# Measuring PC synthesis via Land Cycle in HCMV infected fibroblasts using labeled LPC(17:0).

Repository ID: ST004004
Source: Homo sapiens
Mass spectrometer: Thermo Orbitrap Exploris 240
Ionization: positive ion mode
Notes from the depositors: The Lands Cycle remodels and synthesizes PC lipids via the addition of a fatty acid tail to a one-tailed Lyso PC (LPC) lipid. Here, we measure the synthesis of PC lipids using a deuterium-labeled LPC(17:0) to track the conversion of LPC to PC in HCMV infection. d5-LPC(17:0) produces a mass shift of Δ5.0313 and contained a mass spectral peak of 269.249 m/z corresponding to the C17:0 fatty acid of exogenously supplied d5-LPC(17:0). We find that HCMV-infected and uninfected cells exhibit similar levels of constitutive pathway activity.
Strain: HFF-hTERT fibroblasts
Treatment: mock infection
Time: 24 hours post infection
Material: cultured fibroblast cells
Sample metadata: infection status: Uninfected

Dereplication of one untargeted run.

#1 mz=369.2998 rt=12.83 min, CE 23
369.300;100 = precursor
127.112;27 = C8H15O+
57.070;14 = C4H9+
81.070;9 = C6H9+
109.101;4 = C8H13+
161.132;4 = C12H17+
147.117;4 = C11H15+
99.080;3 = C6H11O+
135.117;3 = C10H15+
243.210;2
189.164;2 = C14H21+
175.148;2 = C13H19+
71.086;1 = C5H11+
259.242;1 = C19H31+
203.082;1
95.086;1 = C7H11+
149.133;1 = C11H17+
225.185;1 = C14H25O2+
Assignment: Composition C22H41O4+; not identified further. Class: Fatty Acyls. Possibly formed in the source. Confidence 1.00.

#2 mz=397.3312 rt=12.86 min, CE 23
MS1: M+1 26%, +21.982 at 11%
397.331;100 = precursor
127.112;11 = C8H15O+
155.143;9 = C10H19O+
81.070;8 = C6H9+
57.070;8 = C4H9+
95.085;3 = C7H11+
71.085;3 = C5H11+
109.101;2 = C8H13+
99.080;2 = C6H11O+
137.133;1 = C10H17+
85.101;1 = C6H13+
225.185;1 = C14H25O2+
228.971;1
253.215;1 = C16H29O2+
67.054;1 = C5H7+
Assignment: Composition C24H45O4+; not identified further. Class: Fatty Acyls. Possibly formed in the source. Confidence 0.99.

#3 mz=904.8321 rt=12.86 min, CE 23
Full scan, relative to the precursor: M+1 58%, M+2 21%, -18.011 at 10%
605.548;100 = C39H73O4+
603.534;72 = C39H71O4+
604.536;14
607.563;12
631.562;6
577.518;3
579.532;3
102.128;3
606.551;3
602.522;2
228.965;2
339.288;2
265.252;2
575.503;2
678.453;1
564.526;1
642.300;1
110.105;1
Assignment: Level 3: TG 54:2 | C57H106O6 | [M+NH4]+.

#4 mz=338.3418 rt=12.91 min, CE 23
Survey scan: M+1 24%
338.342;100 = precursor
321.315;11 = C22H41O+
303.304;7 = C22H39+
83.085;2 = C6H11+
97.101;2 = C7H13+
168.911;1
Assignment: Composition C22H44NO+; not identified further. Confidence 1.00.

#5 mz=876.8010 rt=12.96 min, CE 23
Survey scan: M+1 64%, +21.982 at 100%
577.518;100 = C37H69O4+
603.533;54 = C39H71O4+
575.502;12 = C37H67O4+
579.532;12
202.078;9
578.522;6
576.507;5
265.253;3
604.538;3
605.546;2
228.963;2
602.522;2
102.128;2
239.237;2
539.047;1
551.501;1
339.290;1
Assignment: [M+NH4]+ of TG 52:2, C55H102O6 (rule-based lipid annotation).

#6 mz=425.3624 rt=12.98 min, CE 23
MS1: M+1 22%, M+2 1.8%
425.363;100 = precursor
155.143;11 = C10H19O+
81.070;8 = C6H9+
127.112;4 = C8H15O+
57.070;4 = C4H9+
183.174;3 = C12H23O+
71.086;3 = C5H11+
95.086;3 = C7H11+
99.081;2 = C6H11O+
85.101;2 = C6H13+
109.101;1 = C8H13+
228.969;1
137.133;1 = C10H17+
318.747;1
281.251;1
228.252;1
Assignment: Composition C26H49O4+; not identified further. Possibly formed in the source. Confidence 1.00.

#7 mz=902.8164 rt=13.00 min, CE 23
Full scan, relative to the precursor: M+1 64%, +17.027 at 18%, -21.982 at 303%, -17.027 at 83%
603.533;100 = C39H71O4+
601.518;13 = C39H69O4+
605.547;10
604.537;5
602.520;4
265.253;2
228.969;2
97.101;1
339.290;1
Assignment: Tentative composition C57H108NO6+.

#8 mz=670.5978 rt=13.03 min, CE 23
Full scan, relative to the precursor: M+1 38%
509.457;100 = C32H61O4+
481.424;67 = C30H57O4+
228.969;50
425.363;34 = C26H49O4+
397.330;32 = C24H45O4+
72.068;26
316.874;25
266.803;23
Assignment: Likely formula C40H76O6 ([M+NH4]+, ion C40H80NO6+). Confidence 0.96.

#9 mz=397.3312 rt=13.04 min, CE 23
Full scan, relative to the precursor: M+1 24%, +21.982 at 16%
397.331;100 = precursor
127.112;12 = C8H15O+
155.143;11 = C10H19O+
81.070;9 = C6H9+
57.070;8 = C4H9+
71.086;3 = C5H11+
95.085;2 = C7H11+
99.080;2 = C6H11O+
109.101;2 = C8H13+
85.101;2 = C6H13+
137.132;1 = C10H17+
67.054;1 = C5H7+
145.122;1 = C8H17O2+
228.969;1
225.185;1 = C14H25O2+
83.086;1 = C6H11+
Assignment: Composition C24H45O4+; not identified further. Possibly formed in the source. Confidence 0.99.

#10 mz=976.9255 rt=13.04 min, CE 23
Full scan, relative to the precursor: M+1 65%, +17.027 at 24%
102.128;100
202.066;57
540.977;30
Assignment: Composition C62H122NO6+; not identified further. Class: Glycerolipids. Confidence 0.92.

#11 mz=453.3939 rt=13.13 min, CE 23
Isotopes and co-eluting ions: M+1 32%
453.393;100 = precursor
81.070;8 = C6H9+
183.175;4 = C12H23O+
71.086;4 = C5H11+
155.143;3 = C10H19O+
57.070;3 = C4H9+
95.086;3 = C7H11+
127.112;2 = C8H15O+
109.101;2 = C8H13+
211.206;2 = C14H27O+
366.827;1
130.120;1
225.778;1
85.101;1 = C6H13+
64.978;1
Assignment: Composition C28H53O4+; not identified further. Possibly formed in the source. Confidence 0.94.

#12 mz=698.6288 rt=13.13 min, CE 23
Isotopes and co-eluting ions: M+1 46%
102.128;100
509.457;90 = C32H61O4+
537.488;69 = C34H65O4+
397.331;54 = C24H45O4+
369.121;52
228.969;51
481.426;46 = C30H57O4+
564.521;41
103.137;39
462.332;32
Assignment: Composition C42H84NO6+; not identified further. Class: Glycerolipids. Confidence 0.99.

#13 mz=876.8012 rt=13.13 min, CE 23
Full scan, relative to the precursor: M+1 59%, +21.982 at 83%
577.518;100 = C37H69O4+
603.534;54 = C39H71O4+
575.502;9 = C37H67O4+
579.533;8 = C37H71O4+
578.523;7
604.537;4
265.253;3
603.595;3
228.963;3
576.507;2
102.127;2
602.521;2
131.065;2
846.829;1
834.032;1
250.902;1
459.113;1
106.901;1
Assignment: Level 3: TG 52:2 | C55H102O6 | [M+NH4]+. Sum composition; the individual chains are not resolved.

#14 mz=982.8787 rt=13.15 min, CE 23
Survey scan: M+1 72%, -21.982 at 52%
681.579;100 = C45H77O4+
683.595;57 = C45H79O4+
631.565;56 = C41H75O4+
661.613;54 = C43H81O4+
659.598;46 = C43H79O4+
605.551;41 = C39H73O4+
657.582;35 = C43H77O4+
653.551;25 = C43H73O4+
635.601;23 = C44H77NO+•
228.969;22
709.610;19
599.504;17 = C39H67O4+
302.146;13
243.259;13
613.767;13
Assignment: Composition C63H116NO6+; not identified further. Class: Glycerolipids. Confidence 0.98.

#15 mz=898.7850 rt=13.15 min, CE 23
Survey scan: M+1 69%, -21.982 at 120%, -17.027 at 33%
601.518;100 = C39H69O4+
599.502;87 = C39H67O4+
603.533;13 = C39H71O4+
600.506;12
881.762;6 = C57H101O6+
265.253;5 = C18H33O+
337.274;5 = C21H37O3+
898.794;3 = precursor
863.749;3
263.237;3
135.117;3
602.523;3
225.236;2
243.209;2
391.370;2
234.186;2
109.101;2
191.180;2
Assignment: Likely formula C57H100O6 ([M+NH4]+, ion C57H104NO6+). Class: Glycerolipids. Confidence 0.97.

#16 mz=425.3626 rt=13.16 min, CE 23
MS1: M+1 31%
425.362;100 = precursor
155.143;10 = C10H19O+
81.070;8 = C6H9+
127.112;6 = C8H15O+
95.085;5 = C7H11+
57.070;5 = C4H9+
71.085;4 = C5H11+
183.174;3 = C12H23O+
109.101;2 = C8H13+
228.962;2
99.081;1 = C6H11O+
85.101;1 = C6H13+
83.085;1 = C6H11+
67.054;1 = C5H7+
228.975;1
137.133;1 = C10H17+
328.973;1
271.228;1
Assignment: Composition C26H49O4+; not identified further. Possibly formed in the source. Confidence 1.00.

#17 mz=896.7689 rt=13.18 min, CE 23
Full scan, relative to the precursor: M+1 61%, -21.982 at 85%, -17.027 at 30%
599.502;100 = C39H67O4+
601.518;13 = C39H69O4+
597.487;11 = C39H65O4+
879.741;5 = C57H99O6+
263.236;4 = C18H31O+
600.507;4
598.496;3
337.273;3
595.556;2
121.101;2
261.221;2
435.333;2
670.240;2
594.557;2
526.760;2
624.520;2
537.625;2
443.657;2
Assignment: triacylglycerol; TG 54:6; C57H98O6; [M+NH4]+.

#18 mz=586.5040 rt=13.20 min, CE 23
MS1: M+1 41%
397.331;100 = C24H45O4+
133.086;81
89.060;77
425.363;72 = C26H49O4+
177.112;62
569.431;48
228.962;42
369.299;31 = C22H41O4+
62.989;28
560.155;28
507.353;27
355.697;25
128.085;24
Assignment: Tentative composition C34H68NO6+.

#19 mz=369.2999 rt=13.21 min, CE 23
369.300;100 = precursor
127.112;24 = C8H15O+
57.070;14 = C4H9+
81.070;9 = C6H9+
109.101;5 = C8H13+
147.117;4 = C11H15+
161.133;4 = C12H17+
99.080;4 = C6H11O+
135.117;3 = C10H15+
243.211;2
175.148;2 = C13H19+
71.086;2 = C5H11+
155.143;2 = C10H19O+
287.273;2 = C21H35+
215.179;2
259.242;1 = C19H31+
149.132;1 = C11H17+
257.227;1 = C19H29+
Assignment: Composition C22H41O4+; not identified further. Class: Fatty Acyls. Possibly formed in the source. Confidence 1.00.

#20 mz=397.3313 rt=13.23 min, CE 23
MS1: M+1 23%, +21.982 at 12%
397.331;100 = precursor
127.112;12 = C8H15O+
155.143;10 = C10H19O+
81.070;8 = C6H9+
57.070;8 = C4H9+
99.080;3 = C6H11O+
95.086;3 = C7H11+
71.085;2 = C5H11+
202.078;2
109.101;2 = C8H13+
85.101;2 = C6H13+
137.133;1 = C10H17+
228.965;1
67.054;1 = C5H7+
253.216;1 = C16H29O2+
145.123;1 = C8H17O2+
Assignment: Composition C24H45O4+; not identified further. Class: Fatty Acyls. Possibly formed in the source. Confidence 0.99.

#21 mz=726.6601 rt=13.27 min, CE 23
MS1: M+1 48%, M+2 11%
102.128;100
537.488;91 = C34H65O4+
509.457;68 = C32H61O4+
425.364;63
173.087;49
93.900;48
323.306;44
Assignment: Composition C44H88NO6+; not identified further. Confidence 0.99.

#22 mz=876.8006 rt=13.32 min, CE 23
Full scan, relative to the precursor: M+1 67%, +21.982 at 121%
577.518;100 = C37H69O4+
603.534;57 = C39H71O4+
575.503;12 = C37H67O4+
579.531;10
578.520;8
604.538;4
602.521;4
576.506;4
605.549;4
265.253;2
102.128;2
228.960;2
228.973;2
437.063;2
855.607;2
453.681;2
722.379;2
206.183;2
Assignment: Level 3: TG 52:2 | C55H102O6 | [M+NH4]+.

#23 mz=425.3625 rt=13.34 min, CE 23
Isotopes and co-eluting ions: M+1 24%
425.362;100 = precursor
155.143;11 = C10H19O+
81.070;8 = C6H9+
127.112;5 = C8H15O+
57.070;5 = C4H9+
71.086;3 = C5H11+
95.086;3 = C7H11+
183.174;3 = C12H23O+
99.080;2 = C6H11O+
137.132;2 = C10H17+
85.101;2 = C6H13+
109.101;2 = C8H13+
228.963;1
83.085;1 = C6H11+
144.031;1
137.037;1
253.218;1
173.153;1 = C10H21O2+
Assignment: Composition C26H49O4+; not identified further. Possibly formed in the source. Confidence 1.00.

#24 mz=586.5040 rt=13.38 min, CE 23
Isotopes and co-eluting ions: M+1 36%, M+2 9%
133.086;100
397.332;77 = C24H45O4+
425.363;72 = C26H49O4+
89.060;54
569.428;54
267.212;29
261.932;29
177.113;28
415.252;26
212.028;24
Assignment: Tentative composition C34H68NO6+.

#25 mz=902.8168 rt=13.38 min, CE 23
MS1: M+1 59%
603.534;100 = C39H71O4+
605.546;12
601.518;11 = C39H69O4+
604.537;8
602.521;6
265.253;2
202.089;2
228.971;2
339.289;2
775.387;1
228.960;1
600.898;1
458.687;1
263.877;1
696.116;1
204.893;1
165.027;1
166.844;1
Assignment: Lipid: TG 54:3 (C57H104O6, [M+NH4]+).

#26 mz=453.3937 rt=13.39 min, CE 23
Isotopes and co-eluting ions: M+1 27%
453.393;100 = precursor
81.070;5 = C6H9+
95.086;5 = C7H11+
155.143;5 = C10H19O+
183.175;4 = C12H23O+
57.070;4 = C4H9+
71.086;3 = C5H11+
127.112;3 = C8H15O+
109.101;3 = C8H13+
85.101;2 = C6H13+
156.880;2
83.086;1 = C6H11+
278.816;1
123.074;1
82.966;1
363.163;1
52.037;1
Assignment: Composition C28H53O4+; not identified further. Possibly formed in the source. Confidence 0.94.

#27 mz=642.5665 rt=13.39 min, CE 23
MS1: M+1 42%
453.393;100 = C28H53O4+
481.426;61 = C30H57O4+
425.362;54 = C26H49O4+
135.081;54 = C9H11O+
191.107;51 = C12H15O2+
475.251;33
228.965;33
154.072;28 = C4H12NO5+
177.967;26
325.178;25
291.767;24
107.077;23
370.360;23
264.057;22
189.910;22
625.310;21
Assignment: Composition C38H76NO6+; not identified further. Class: Glycerolipids. Confidence 1.00.

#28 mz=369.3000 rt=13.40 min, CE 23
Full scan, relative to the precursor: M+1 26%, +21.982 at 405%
369.300;100 = precursor
127.112;23 = C8H15O+
57.070;12 = C4H9+
81.070;7 = C6H9+
99.080;4 = C6H11O+
109.101;4 = C8H13+
155.143;2 = C10H19O+
225.185;2 = C14H25O2+
71.085;1 = C5H11+
67.054;1
145.122;1
228.971;1
147.117;1
Assignment: Composition C22H41O4+; not identified further. Class: Fatty Acyls. Possibly formed in the source. Confidence 1.00.

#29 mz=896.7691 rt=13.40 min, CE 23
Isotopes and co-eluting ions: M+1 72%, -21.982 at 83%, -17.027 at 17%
599.502;100 = C39H67O4+
601.519;13 = C39H69O4+
597.486;12 = C39H65O4+
202.089;5
879.742;4 = C57H99O6+
263.237;4 = C18H31O+
600.505;4
746.839;2
123.059;2
163.148;2
162.199;2
Assignment: Lipid: TG 54:6 (C57H98O6, [M+NH4]+).
